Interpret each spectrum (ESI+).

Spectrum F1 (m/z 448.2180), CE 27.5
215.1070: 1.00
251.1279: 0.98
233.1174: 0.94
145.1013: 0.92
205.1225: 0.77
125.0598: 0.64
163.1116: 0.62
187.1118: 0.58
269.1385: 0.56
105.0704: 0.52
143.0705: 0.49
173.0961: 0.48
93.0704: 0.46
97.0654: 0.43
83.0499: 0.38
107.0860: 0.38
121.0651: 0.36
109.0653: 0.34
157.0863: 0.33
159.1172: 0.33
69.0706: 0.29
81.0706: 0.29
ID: Ion C20H34NO10+, likely [M+NH4]+ of C20H30O10; structure open.
Chance of each structure for C20H30O10 [M+NH4]+: CC(C=CC(=O)O)=CC=CCC(OC1OC(CO)C(O)C(O)C1O)C(C)CC(=O)O (0.41); not listed (0.59)
Assigned peaks: 69.0706 = C5H9+; 81.0706 = C6H9+; 83.0499 = C5H7O+; 93.0704 = C7H9+; 97.0654 = C6H9O+; 105.0704 = C8H9+; 107.0860 = C8H11+; 109.0653 = C7H9O+; 121.0651 = C8H9O+; 125.0598 = C7H9O2+; 143.0705 = C7H11O3+; 145.1013 = C11H13+; 157.0863 = C8H13O3+; 159.1172 = C12H15+; 163.1116 = C11H15O+; 173.0961 = C12H13O+; 187.1118 = C13H15O+; 205.1225 = C13H17O2+; 215.1070 = C14H15O2+; 233.1174 = C14H17O3+; 251.1279 = C14H19O4+ (loss of C6H15NO6); 269.1385 = C14H21O5+ (loss of C6H13NO5)

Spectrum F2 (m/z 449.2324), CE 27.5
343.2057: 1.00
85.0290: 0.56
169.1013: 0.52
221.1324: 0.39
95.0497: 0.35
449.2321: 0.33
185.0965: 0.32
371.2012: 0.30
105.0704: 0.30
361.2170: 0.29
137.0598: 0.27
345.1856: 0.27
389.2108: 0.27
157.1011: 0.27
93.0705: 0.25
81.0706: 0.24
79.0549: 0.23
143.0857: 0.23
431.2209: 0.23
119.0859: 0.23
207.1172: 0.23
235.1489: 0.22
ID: Composition C28H33O5+; not identified further.
Assigned peaks: 79.0549 = C6H7+; 81.0706 = C6H9+; 85.0290 = C4H5O2+; 93.0705 = C7H9+; 95.0497 = C6H7O+; 105.0704 = C8H9+; 119.0859 = C9H11+; 137.0598 = C8H9O2+; 143.0857 = C11H11+; 157.1011 = C12H13+; 169.1013 = C13H13+; 185.0965 = C13H13O+; 207.1172 = C16H15+; 221.1324 = C17H17+; 235.1489 = C18H19+; 343.2057 = C25H27O+ (loss of C3H6O4); 345.1856 = C24H25O2+ (loss of C4H8O3); 361.2170 = C25H29O2+ (loss of C3H4O3); 371.2012 = C26H27O2+ (loss of C2H6O3); 449.2321 = C28H33O5+ precursor

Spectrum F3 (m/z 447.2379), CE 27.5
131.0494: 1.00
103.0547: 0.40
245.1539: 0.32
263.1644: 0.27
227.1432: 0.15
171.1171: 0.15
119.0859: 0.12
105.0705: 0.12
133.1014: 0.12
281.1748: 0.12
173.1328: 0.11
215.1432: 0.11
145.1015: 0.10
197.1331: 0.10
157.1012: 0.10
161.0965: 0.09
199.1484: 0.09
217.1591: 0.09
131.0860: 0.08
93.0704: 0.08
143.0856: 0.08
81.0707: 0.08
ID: Ion C25H35O7+, likely [M+H]+ of C25H34O7; structure open.
Assigned peaks: 81.0707 = C6H9+; 93.0704 = C7H9+; 103.0547 = C8H7+; 105.0705 = C8H9+; 119.0859 = C9H11+; 131.0494 = C9H7O+; 131.0860 = C10H11+; 133.1014 = C10H13+; 143.0856 = C11H11+; 145.1015 = C11H13+; 157.1012 = C12H13+; 161.0965 = C11H13O+; 171.1171 = C13H15+; 173.1328 = C13H17+; 197.1331 = C15H17+; 199.1484 = C15H19+; 215.1432 = C15H19O+; 217.1591 = C15H21O+; 227.1432 = C16H19O+; 245.1539 = C16H21O2+; 263.1644 = C16H23O3+ (loss of C9H12O4); 281.1748 = C16H25O4+ (loss of C9H10O3)

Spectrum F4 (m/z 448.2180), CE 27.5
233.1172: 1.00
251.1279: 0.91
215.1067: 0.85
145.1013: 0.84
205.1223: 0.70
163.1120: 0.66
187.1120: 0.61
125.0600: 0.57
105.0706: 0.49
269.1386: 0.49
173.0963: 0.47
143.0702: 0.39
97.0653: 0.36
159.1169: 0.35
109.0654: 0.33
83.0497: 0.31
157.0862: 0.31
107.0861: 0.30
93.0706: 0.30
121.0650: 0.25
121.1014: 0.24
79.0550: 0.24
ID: Ion C20H34NO10+, likely [M+NH4]+ of C20H30O10; structure open.
Chance of each structure for C20H30O10 [M+NH4]+: CC(C=CC(=O)O)=CC=CCC(OC1OC(CO)C(O)C(O)C1O)C(C)CC(=O)O (0.41); not listed (0.59)
Assigned peaks: 79.0550 = C6H7+; 83.0497 = C5H7O+; 93.0706 = C7H9+; 97.0653 = C6H9O+; 105.0706 = C8H9+; 107.0861 = C8H11+; 109.0654 = C7H9O+; 121.0650 = C8H9O+; 121.1014 = C9H13+; 125.0600 = C7H9O2+; 143.0702 = C7H11O3+; 145.1013 = C11H13+; 157.0862 = C8H13O3+; 159.1169 = C12H15+; 163.1120 = C11H15O+; 173.0963 = C12H13O+; 187.1120 = C13H15O+; 205.1223 = C13H17O2+; 215.1067 = C14H15O2+; 233.1172 = C14H17O3+; 251.1279 = C14H19O4+ (loss of C6H15NO6); 269.1386 = C14H21O5+ (loss of C6H13NO5)

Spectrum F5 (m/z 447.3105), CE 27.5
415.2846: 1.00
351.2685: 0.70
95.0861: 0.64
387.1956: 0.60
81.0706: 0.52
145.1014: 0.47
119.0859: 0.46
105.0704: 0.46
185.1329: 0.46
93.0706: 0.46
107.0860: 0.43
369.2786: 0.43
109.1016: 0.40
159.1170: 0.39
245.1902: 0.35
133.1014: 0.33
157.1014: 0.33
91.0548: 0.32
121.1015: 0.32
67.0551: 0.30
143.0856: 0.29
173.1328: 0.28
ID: Composition C27H43O5+; not identified further.
Assigned peaks: 67.0551 = C5H7+; 81.0706 = C6H9+; 91.0548 = C7H7+; 93.0706 = C7H9+; 95.0861 = C7H11+; 105.0704 = C8H9+; 107.0860 = C8H11+; 109.1016 = C8H13+; 119.0859 = C9H11+; 121.1015 = C9H13+; 133.1014 = C10H13+; 143.0856 = C11H11+; 145.1014 = C11H13+; 157.1014 = C12H13+; 159.1170 = C12H15+; 173.1328 = C13H17+; 185.1329 = C14H17+; 245.1902 = C17H25O+; 351.2685 = C25H35O+ (loss of C2H8O4); 369.2786 = C25H37O2+ (loss of C2H6O3); 415.2846 = C26H39O4+ (loss of CH4O)

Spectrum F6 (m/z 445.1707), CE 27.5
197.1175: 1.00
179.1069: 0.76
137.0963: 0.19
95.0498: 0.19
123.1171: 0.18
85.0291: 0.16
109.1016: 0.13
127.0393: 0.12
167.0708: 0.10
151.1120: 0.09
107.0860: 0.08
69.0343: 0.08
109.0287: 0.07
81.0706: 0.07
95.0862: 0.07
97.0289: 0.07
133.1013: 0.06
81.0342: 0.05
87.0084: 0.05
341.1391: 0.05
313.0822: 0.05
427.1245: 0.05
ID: Ion C20H29O11+, likely [M+H]+ of C20H28O11; structure open.
Chance of each structure for C20H28O11 [M+H]+: CC1(C)CC(OC2OC(COC(=O)CC(=O)O)C(O)C(O)C2O)CC2(C)OC(=O)C=C12 (in silico) (0.11); not listed (0.89)
Assigned peaks: 69.0343 = C4H5O+; 81.0342 = C5H5O+; 81.0706 = C6H9+; 85.0291 = C4H5O2+; 87.0084 = C3H3O3+; 95.0498 = C6H7O+; 95.0862 = C7H11+; 97.0289 = C5H5O2+; 107.0860 = C8H11+; 109.0287 = C6H5O2+; 109.1016 = C8H13+; 123.1171 = C9H15+; 127.0393 = C6H7O3+; 133.1013 = C10H13+; 137.0963 = C9H13O+; 151.1120 = C10H15O+; 167.0708 = C9H11O3+; 179.1069 = C11H15O2+; 197.1175 = C11H17O3+

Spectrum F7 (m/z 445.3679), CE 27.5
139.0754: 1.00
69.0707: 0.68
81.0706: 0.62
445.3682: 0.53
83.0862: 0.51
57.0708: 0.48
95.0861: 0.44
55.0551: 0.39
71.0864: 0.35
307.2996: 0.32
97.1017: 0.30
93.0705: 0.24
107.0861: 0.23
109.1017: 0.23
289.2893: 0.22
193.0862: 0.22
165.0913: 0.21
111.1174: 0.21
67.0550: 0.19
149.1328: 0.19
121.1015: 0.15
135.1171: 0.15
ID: Composition C29H49O3+; not identified further.
Chance of each structure for C29H48O3 [M+H]+: Cc1c(C)c2c(c(C=O)c1O)CCC(C)(CCCC(C)CCCC(C)CCCC(C)C)O2 (0.08); CC(=CCC1=C(C)C(=O)C2(C)OC2(C)C1=O)CCCC(C)CCCC(C)CCCC(C)C (0.04); not listed (0.88)
Assigned peaks: 55.0551 = C4H7+; 57.0708 = C4H9+; 67.0550 = C5H7+; 69.0707 = C5H9+; 71.0864 = C5H11+; 81.0706 = C6H9+; 83.0862 = C6H11+; 93.0705 = C7H9+; 95.0861 = C7H11+; 97.1017 = C7H13+; 107.0861 = C8H11+; 109.1017 = C8H13+; 111.1174 = C8H15+; 121.1015 = C9H13+; 135.1171 = C10H15+; 139.0754 = C8H11O2+; 149.1328 = C11H17+; 165.0913 = C10H13O2+; 193.0862 = C11H13O3+; 289.2893 = C21H37+ (loss of C8H12O3); 307.2996 = C21H39O+ (loss of C8H10O2); 445.3682 = C29H49O3+ precursor

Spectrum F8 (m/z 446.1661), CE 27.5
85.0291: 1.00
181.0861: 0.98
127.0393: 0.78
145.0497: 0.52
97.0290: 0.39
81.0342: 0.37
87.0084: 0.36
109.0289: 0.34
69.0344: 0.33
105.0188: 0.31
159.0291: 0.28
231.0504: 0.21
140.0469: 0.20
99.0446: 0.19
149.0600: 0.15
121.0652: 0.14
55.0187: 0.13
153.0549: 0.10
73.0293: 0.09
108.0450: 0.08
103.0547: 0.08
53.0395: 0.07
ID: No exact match. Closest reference: a known compound, Cc1cc(OC2OC(COC(=O)CC(=O)O)C(O)C(O)C2O)c(C(C)C)cc1O ([M+NH4]+ 432.1864), shifted by +13.9793 (+O -H2). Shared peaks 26, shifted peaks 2. So [M+NH4]+ of C19H24O11. Most simply CH2 oxidized to a carbonyl, position undetermined. The formula is firmer than the structure.
Assigned peaks: 53.0395 = C4H5+; 55.0187 = C3H3O+; 69.0344 = C4H5O+; 73.0293 = C3H5O2+; 81.0342 = C5H5O+; 85.0291 = C4H5O2+; 87.0084 = C3H3O3+; 97.0290 = C5H5O2+; 99.0446 = C5H7O2+; 105.0188 = C3H5O4+; 108.0450 = C6H6NO+; 109.0289 = C6H5O2+; 127.0393 = C6H7O3+; 145.0497 = C6H9O4+; 149.0600 = C9H9O2+; 159.0291 = C6H7O5+; 231.0504 = C9H11O7+

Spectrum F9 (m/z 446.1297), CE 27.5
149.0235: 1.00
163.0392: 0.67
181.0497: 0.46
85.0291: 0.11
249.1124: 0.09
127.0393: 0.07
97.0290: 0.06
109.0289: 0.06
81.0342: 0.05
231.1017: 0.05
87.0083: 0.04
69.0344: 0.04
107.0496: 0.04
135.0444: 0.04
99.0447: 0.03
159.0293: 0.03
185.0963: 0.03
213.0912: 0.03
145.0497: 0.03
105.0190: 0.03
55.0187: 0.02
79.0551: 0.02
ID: Ion C18H24NO12+, likely [M+NH4]+ of C18H20O12; structure open. Likely class: Carboxylic acids and derivatives.
Chance of each structure for C18H20O12 [M+NH4]+: COC(=O)c1ccccc1C(=O)OC1OC(COC(=O)CC(=O)O)C(O)C(O)C1O (in silico) (0.16); not listed (0.84)
Assigned peaks: 81.0342 = C5H5O+; 85.0291 = C4H5O2+; 87.0083 = C3H3O3+; 97.0290 = C5H5O2+; 109.0289 = C6H5O2+; 127.0393 = C6H7O3+; 149.0235 = C8H5O3+; 163.0392 = C9H7O3+; 181.0497 = C9H9O4+; 231.1017 = C14H15O3+; 249.1124 = C14H17O4+ (loss of C4H7NO8)

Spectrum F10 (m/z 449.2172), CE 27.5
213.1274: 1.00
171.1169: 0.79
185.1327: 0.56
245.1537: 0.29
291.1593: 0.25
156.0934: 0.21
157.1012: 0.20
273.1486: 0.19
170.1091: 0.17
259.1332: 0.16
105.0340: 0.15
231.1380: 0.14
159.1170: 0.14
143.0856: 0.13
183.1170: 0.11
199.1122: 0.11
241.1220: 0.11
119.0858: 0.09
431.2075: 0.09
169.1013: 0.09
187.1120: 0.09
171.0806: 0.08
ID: Ion C24H33O8+, likely [M+H]+ of C24H32O8; structure open. Likely class: Prenol lipids.
Assigned peaks: 105.0340 = C7H5O+; 119.0858 = C9H11+; 143.0856 = C11H11+; 156.0934 = C12H12+•; 157.1012 = C12H13+; 159.1170 = C12H15+; 169.1013 = C13H13+; 170.1091 = C13H14+•; 171.0806 = C12H11O+; 171.1169 = C13H15+; 183.1170 = C14H15+; 185.1327 = C14H17+; 187.1120 = C13H15O+; 199.1122 = C14H15O+; 213.1274 = C15H17O+; 231.1380 = C15H19O2+; 241.1220 = C16H17O2+; 245.1537 = C16H21O2+; 259.1332 = C16H19O3+ (loss of C8H14O5); 273.1486 = C17H21O3+ (loss of C7H12O5); 291.1593 = C17H23O4+ (loss of C7H10O4); 431.2075 = C24H31O7+ (loss of H2O)

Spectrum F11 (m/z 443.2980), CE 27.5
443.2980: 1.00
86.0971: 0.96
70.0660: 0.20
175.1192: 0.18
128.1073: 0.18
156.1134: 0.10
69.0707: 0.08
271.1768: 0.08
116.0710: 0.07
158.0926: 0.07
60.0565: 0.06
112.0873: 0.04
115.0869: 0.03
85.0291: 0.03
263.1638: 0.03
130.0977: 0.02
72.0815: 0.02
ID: Ion C20H39N6O5+, likely [M+H]+ of C20H38N6O5; structure open.
Chance of each structure for C20H38N6O5 [M+H]+: Leupeptin acid, CC(=O)NC(CC(C)C)C(=O)NC(CC(C)C)C(=O)NC(CCCN=C(N)N)C(=O)O (0.30); not listed (0.70)
Assigned peaks: 69.0707 = C5H9+; 70.0660 = C4H8N+; 86.0971 = C5H12N+; 116.0710 = C5H10NO2+; 128.1073 = C7H14NO+; 156.1134 = C7H14N3O+; 158.0926 = C6H12N3O2+; 175.1192 = C6H15N4O2+; 271.1768 = C12H23N4O3+ (loss of C8H16N2O2); 443.2980 = C20H39N6O5+ precursor

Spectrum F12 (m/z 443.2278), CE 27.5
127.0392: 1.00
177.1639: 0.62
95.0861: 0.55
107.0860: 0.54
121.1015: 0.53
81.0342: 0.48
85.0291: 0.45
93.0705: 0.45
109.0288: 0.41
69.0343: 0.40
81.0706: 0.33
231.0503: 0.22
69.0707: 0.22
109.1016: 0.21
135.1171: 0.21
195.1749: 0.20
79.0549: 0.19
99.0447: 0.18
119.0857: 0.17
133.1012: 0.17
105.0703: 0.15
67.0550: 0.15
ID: Composition C22H35O9+; not identified further.
Assigned peaks: 67.0550 = C5H7+; 69.0343 = C4H5O+; 69.0707 = C5H9+; 79.0549 = C6H7+; 81.0342 = C5H5O+; 81.0706 = C6H9+; 85.0291 = C4H5O2+; 93.0705 = C7H9+; 95.0861 = C7H11+; 99.0447 = C5H7O2+; 105.0703 = C8H9+; 107.0860 = C8H11+; 109.0288 = C6H5O2+; 109.1016 = C8H13+; 119.0857 = C9H11+; 121.1015 = C9H13+; 127.0392 = C6H7O3+; 133.1012 = C10H13+; 135.1171 = C10H15+; 177.1639 = C13H21+; 195.1749 = C13H23O+; 231.0503 = C9H11O7+

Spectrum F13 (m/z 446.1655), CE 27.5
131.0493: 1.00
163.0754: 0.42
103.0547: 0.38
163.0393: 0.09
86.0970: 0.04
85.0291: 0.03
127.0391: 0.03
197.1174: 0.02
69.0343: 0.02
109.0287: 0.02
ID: Ion C19H28NO11+, likely [M+NH4]+ of C19H24O11; structure open.
Chance of each structure for C19H24O11 [M+NH4]+: COc1cc(C=CCO)ccc1OC1OC(COC(=O)CC(=O)O)C(O)C(O)C1O (in silico) (0.16); COc1cc(C=CCOC2OC(COC(=O)CC(=O)O)C(O)C(O)C2O)ccc1O (in silico) (0.03); not listed (0.81)
Assigned peaks: 103.0547 = C8H7+; 131.0493 = C9H7O+; 163.0393 = C9H7O3+; 163.0754 = C10H11O2+

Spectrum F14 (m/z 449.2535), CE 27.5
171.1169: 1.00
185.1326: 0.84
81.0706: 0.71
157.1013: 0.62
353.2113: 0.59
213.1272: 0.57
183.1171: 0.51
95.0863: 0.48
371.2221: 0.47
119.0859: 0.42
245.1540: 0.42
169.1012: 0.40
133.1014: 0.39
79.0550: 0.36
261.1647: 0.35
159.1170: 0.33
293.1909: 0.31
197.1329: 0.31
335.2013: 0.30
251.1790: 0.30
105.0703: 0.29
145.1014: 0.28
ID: Composition C25H37O7+; not identified further.
Assigned peaks: 79.0550 = C6H7+; 81.0706 = C6H9+; 95.0863 = C7H11+; 105.0703 = C8H9+; 119.0859 = C9H11+; 133.1014 = C10H13+; 145.1014 = C11H13+; 157.1013 = C12H13+; 159.1170 = C12H15+; 169.1012 = C13H13+; 171.1169 = C13H15+; 183.1171 = C14H15+; 185.1326 = C14H17+; 197.1329 = C15H17+; 213.1272 = C15H17O+; 245.1540 = C16H21O2+; 335.2013 = C23H27O2+ (loss of C2H10O5); 353.2113 = C23H29O3+ (loss of C2H8O4); 371.2221 = C23H31O4+ (loss of C2H6O3)

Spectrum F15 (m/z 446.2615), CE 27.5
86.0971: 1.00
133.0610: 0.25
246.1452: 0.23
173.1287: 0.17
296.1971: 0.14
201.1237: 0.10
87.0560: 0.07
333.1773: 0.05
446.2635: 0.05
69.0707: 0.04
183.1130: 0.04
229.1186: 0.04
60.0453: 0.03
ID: Ion C19H36N5O7+, likely [M+H]+ of C19H35N5O7; structure open.
Assigned peaks: 86.0971 = C5H12N+; 87.0560 = C3H7N2O+; 133.0610 = C4H9N2O3+; 173.1287 = C8H17N2O2+; 201.1237 = C9H17N2O3+; 246.1452 = C10H20N3O4+; 296.1971 = C15H26N3O3+ (loss of C4H10N2O4); 333.1773 = C13H25N4O6+ (loss of C6H11NO); 446.2635 = C19H36N5O7+ precursor

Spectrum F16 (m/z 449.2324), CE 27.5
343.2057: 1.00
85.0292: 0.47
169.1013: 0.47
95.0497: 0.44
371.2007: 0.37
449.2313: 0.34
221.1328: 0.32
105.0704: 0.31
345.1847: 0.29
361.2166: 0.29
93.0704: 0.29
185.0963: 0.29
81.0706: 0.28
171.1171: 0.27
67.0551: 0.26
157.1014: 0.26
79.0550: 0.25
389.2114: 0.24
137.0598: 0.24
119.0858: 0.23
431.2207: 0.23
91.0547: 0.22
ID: Composition C28H33O5+; not identified further.
Assigned peaks: 67.0551 = C5H7+; 79.0550 = C6H7+; 81.0706 = C6H9+; 85.0292 = C4H5O2+; 91.0547 = C7H7+; 93.0704 = C7H9+; 95.0497 = C6H7O+; 105.0704 = C8H9+; 119.0858 = C9H11+; 137.0598 = C8H9O2+; 157.1014 = C12H13+; 169.1013 = C13H13+; 171.1171 = C13H15+; 185.0963 = C13H13O+; 221.1328 = C17H17+; 343.2057 = C25H27O+ (loss of C3H6O4); 361.2166 = C25H29O2+ (loss of C3H4O3); 371.2007 = C26H27O2+ (loss of C2H6O3); 389.2114 = C26H29O3+ (loss of C2H4O2); 449.2313 = C28H33O5+ precursor

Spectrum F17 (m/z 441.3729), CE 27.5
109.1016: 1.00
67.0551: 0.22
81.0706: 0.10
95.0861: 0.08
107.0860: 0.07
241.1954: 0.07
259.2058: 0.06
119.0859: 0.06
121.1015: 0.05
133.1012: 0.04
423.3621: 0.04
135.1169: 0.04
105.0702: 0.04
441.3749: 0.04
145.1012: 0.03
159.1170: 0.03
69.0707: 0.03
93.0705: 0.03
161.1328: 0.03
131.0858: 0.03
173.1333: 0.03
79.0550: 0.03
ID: Composition C30H49O2+; not identified further. Likely class: Prenol lipids.
Assigned peaks: 67.0551 = C5H7+; 81.0706 = C6H9+; 95.0861 = C7H11+; 107.0860 = C8H11+; 109.1016 = C8H13+; 119.0859 = C9H11+; 121.1015 = C9H13+; 241.1954 = C18H25+; 259.2058 = C18H27O+ (loss of C12H22O); 441.3749 = C30H49O2+ precursor

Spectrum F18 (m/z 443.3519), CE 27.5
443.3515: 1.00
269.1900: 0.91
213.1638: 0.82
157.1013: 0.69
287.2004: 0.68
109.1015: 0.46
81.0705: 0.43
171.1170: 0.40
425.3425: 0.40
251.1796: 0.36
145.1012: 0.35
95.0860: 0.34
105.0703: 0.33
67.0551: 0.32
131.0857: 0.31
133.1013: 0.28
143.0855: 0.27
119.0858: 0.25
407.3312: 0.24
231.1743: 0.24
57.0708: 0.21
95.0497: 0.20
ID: Composition C29H47O3+; not identified further.
Assigned peaks: 57.0708 = C4H9+; 67.0551 = C5H7+; 81.0705 = C6H9+; 95.0497 = C6H7O+; 95.0860 = C7H11+; 105.0703 = C8H9+; 109.1015 = C8H13+; 119.0858 = C9H11+; 131.0857 = C10H11+; 133.1013 = C10H13+; 143.0855 = C11H11+; 145.1012 = C11H13+; 157.1013 = C12H13+; 171.1170 = C13H15+; 213.1638 = C16H21+; 231.1743 = C16H23O+; 269.1900 = C19H25O+ (loss of C10H22O2); 287.2004 = C19H27O2+ (loss of C10H20O); 407.3312 = C29H43O+ (loss of 2 H2O); 425.3425 = C29H45O2+ (loss of H2O); 443.3515 = C29H47O3+ precursor

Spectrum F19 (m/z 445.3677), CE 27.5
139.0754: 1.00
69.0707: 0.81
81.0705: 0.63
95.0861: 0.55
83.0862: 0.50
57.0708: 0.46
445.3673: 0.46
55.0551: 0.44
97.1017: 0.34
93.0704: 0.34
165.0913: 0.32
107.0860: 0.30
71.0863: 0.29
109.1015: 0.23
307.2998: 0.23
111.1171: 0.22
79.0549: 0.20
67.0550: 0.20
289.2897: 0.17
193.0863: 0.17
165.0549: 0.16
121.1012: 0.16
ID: Composition C29H49O3+; not identified further.
Chance of each structure for C29H48O3 [M+H]+: Cc1c(C)c2c(c(C=O)c1O)CCC(C)(CCCC(C)CCCC(C)CCCC(C)C)O2 (0.08); CC(=CCC1=C(C)C(=O)C2(C)OC2(C)C1=O)CCCC(C)CCCC(C)CCCC(C)C (0.04); not listed (0.88)
Assigned peaks: 55.0551 = C4H7+; 57.0708 = C4H9+; 67.0550 = C5H7+; 69.0707 = C5H9+; 71.0863 = C5H11+; 79.0549 = C6H7+; 81.0705 = C6H9+; 83.0862 = C6H11+; 93.0704 = C7H9+; 95.0861 = C7H11+; 97.1017 = C7H13+; 107.0860 = C8H11+; 109.1015 = C8H13+; 111.1171 = C8H15+; 121.1012 = C9H13+; 139.0754 = C8H11O2+; 165.0549 = C9H9O3+; 165.0913 = C10H13O2+; 193.0863 = C11H13O3+; 289.2897 = C21H37+ (loss of C8H12O3); 307.2998 = C21H39O+ (loss of C8H10O2); 445.3673 = C29H49O3+ precursor

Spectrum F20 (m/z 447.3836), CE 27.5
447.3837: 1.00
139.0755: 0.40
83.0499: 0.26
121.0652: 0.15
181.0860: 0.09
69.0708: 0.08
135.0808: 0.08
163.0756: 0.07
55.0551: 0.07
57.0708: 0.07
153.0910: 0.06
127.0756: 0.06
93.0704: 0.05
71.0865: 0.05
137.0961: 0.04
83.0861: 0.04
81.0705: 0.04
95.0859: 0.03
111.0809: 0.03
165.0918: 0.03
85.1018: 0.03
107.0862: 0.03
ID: Composition C29H51O3+; not identified further.
Assigned peaks: 55.0551 = C4H7+; 57.0708 = C4H9+; 69.0708 = C5H9+; 71.0865 = C5H11+; 81.0705 = C6H9+; 83.0499 = C5H7O+; 83.0861 = C6H11+; 85.1018 = C6H13+; 93.0704 = C7H9+; 95.0859 = C7H11+; 107.0862 = C8H11+; 111.0809 = C7H11O+; 121.0652 = C8H9O+; 127.0756 = C7H11O2+; 135.0808 = C9H11O+; 137.0961 = C9H13O+; 139.0755 = C8H11O2+; 153.0910 = C9H13O2+; 163.0756 = C10H11O2+; 165.0918 = C10H13O2+; 181.0860 = C10H13O3+; 447.3837 = C29H51O3+ precursor

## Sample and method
Organism listed for the study: Melia azedarach
MS platform: Q Exactive
Dataset: Reference metabolome of Melia azedarach, several tissues, redundant spectra removed
